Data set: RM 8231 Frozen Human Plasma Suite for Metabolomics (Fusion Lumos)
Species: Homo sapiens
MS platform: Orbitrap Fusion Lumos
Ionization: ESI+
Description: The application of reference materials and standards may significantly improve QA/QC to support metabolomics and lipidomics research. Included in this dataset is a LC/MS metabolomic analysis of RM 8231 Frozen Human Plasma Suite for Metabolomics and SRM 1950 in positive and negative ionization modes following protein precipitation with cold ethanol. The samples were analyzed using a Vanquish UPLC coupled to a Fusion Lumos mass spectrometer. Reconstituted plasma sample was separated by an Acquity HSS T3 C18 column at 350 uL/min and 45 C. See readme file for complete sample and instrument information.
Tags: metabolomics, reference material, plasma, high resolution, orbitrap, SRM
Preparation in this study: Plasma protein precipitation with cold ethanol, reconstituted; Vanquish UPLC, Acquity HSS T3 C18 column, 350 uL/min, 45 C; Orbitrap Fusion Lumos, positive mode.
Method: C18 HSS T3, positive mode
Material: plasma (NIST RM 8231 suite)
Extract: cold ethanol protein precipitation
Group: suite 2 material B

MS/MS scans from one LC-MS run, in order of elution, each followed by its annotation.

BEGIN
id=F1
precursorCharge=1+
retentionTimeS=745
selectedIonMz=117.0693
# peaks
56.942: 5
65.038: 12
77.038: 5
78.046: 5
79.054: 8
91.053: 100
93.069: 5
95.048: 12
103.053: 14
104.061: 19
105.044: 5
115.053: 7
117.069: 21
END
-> Composition C9H9+; not identified further. Confidence 1.00.
Fragment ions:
117.069: precursor
104.061: C8H8+•
103.053: C8H7+ (CH2 lost)
91.053: C7H7+ (C2H2 lost)
79.054: C6H7+ (C3H2 lost)
77.038: C6H5+ (C3H4 lost)
65.038: C5H5+ (C4H4 lost)

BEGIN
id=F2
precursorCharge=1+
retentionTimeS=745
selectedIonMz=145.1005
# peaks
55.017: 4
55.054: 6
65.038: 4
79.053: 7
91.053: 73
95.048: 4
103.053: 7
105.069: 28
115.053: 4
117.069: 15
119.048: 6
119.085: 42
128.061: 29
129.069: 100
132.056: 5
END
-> Composition C11H13+; not identified further. Confidence 1.00.
Fragment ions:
129.069: C10H9+ (CH4 lost)
119.085: C9H11+ (C2H2 lost)
117.069: C9H9+ (C2H4 lost)
115.053: C9H7+ (C2H6 lost)
105.069: C8H9+ (C3H4 lost)
103.053: C8H7+ (C3H6 lost)
91.053: C7H7+ (C4H6 lost)
79.053: C6H7+ (C5H6 lost)
65.038: C5H5+ (C6H8 lost)
55.054: C4H7+ (C7H6 lost)

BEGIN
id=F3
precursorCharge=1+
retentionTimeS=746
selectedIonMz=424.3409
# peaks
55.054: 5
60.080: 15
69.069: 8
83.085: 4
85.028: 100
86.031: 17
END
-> Composition C25H46NO4+; not identified further. Likely class: Fatty Acyls. Confidence 1.00.
Fragment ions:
85.028: C4H5O2+
83.085: C6H11+
69.069: C5H9+
60.080: C3H10N+
55.054: C4H7+

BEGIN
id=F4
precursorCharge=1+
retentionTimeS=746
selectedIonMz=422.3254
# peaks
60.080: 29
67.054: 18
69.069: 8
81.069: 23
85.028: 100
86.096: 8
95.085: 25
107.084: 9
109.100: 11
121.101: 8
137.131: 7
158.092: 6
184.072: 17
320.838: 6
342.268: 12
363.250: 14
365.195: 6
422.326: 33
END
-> Level 3: CAR 18:3 | C25H43NO4 | [M+H]+.
Fragment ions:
422.326: precursor
363.250: C22H35O4+ (C3H9N lost)
184.072: C9H12O4+•
137.131: C10H17+
121.101: C9H13+
109.100: C8H13+
107.084: C8H11+
95.085: C7H11+
86.096: C5H12N+
85.028: C4H5O2+
81.069: C6H9+
69.069: C5H9+
67.054: C5H7+
60.080: C3H10N+

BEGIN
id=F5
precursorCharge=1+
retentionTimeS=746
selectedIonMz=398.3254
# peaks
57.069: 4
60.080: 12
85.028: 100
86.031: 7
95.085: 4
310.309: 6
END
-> Composition C23H44NO4+; not identified further. Confidence 1.00.
Fragment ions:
310.309: C20H40NO+ (C3H4O3 lost)
95.085: C7H11+
85.028: C4H5O2+
60.080: C3H10N+
57.069: C4H9+
